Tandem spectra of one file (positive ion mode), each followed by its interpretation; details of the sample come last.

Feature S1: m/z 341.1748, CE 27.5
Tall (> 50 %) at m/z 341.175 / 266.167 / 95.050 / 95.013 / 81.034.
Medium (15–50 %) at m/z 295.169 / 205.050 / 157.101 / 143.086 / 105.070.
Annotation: Ion formula C21H25O4+; adduct and structure open. Estimated probability 1.00.
Peak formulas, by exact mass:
  81.034 C5H5O+
  95.013 C5H3O2+
  95.050 C6H7O+
  105.070 C8H9+
  143.086 C11H11+
  157.101 C12H13+
  205.050 C11H9O4+
  266.167 C19H22O+•
  295.169 C20H23O2+ loss of CH2O2
  341.175 C21H25O4+ (precursor)

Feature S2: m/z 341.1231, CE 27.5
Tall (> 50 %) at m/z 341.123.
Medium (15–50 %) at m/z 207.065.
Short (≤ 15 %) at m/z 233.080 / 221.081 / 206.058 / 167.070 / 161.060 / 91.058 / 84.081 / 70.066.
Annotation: C16H21O8+ fits the precursor and fragments; [M+H]+ of C16H20O8. Structure not assigned.
Peak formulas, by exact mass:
  161.060 C10H9O2+
  167.070 C9H11O3+
  206.058 C11H10O4+•
  207.065 C11H11O4+
  221.081 C12H13O4+
  233.080 C13H13O4+
  341.123 C16H21O8+ (precursor)

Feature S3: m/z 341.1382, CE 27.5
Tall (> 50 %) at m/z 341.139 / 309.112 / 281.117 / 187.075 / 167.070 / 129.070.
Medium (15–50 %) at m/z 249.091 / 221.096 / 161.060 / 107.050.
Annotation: Ion formula C20H21O5+; adduct and structure open. Estimated probability 1.00.
Peak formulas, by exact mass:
  107.050 C7H7O+
  129.070 C10H9+
  161.060 C10H9O2+
  167.070 C9H11O3+
  187.075 C12H11O2+
  221.096 C16H13O+
  249.091 C17H13O2+ loss of C3H8O3
  281.117 C18H17O3+ loss of C2H4O2
  309.112 C19H17O4+ loss of CH4O
  341.139 C20H21O5+ (precursor)

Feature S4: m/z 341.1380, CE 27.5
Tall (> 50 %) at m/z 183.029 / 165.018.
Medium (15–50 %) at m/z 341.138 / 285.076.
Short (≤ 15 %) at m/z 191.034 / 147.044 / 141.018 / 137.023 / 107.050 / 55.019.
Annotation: [M+H]+ of 8-Prenylnaringenin (C20H20O5); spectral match. CC(C)=CCc1c(O)cc(O)c2c1OC(c1ccc(O)cc1)CC2=O. (Phenylpropanoids and polyketides > Flavonoids).
Peak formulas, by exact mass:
  107.050 C7H7O+ hydroxybenzyl
  147.044 C9H7O2+
  165.018 C8H5O4+
  183.029 C8H7O5+
  191.034 C10H7O4+
  285.076 C16H13O5+ from *Cc1c(O)cc(O)c2c1OC(c1ccc(O)cc1)CC2=O
  341.138 C20H21O5+ (precursor)

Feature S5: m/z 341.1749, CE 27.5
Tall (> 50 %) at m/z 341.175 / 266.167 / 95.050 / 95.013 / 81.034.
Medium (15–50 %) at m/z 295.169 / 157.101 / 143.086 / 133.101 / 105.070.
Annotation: Ion formula C21H25O4+; adduct and structure open. Estimated probability 1.00.
Peak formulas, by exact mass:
  81.034 C5H5O+
  95.013 C5H3O2+
  95.050 C6H7O+
  105.070 C8H9+
  133.101 C10H13+
  143.086 C11H11+
  157.101 C12H13+
  266.167 C19H22O+•
  295.169 C20H23O2+ loss of CH2O2
  341.175 C21H25O4+ (precursor)

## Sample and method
Source given for the study: Citrus trifoliata
MS platform: Q Exactive
Project: Reference metabolome of Citrus trifoliata, several tissues, redundant spectra removed
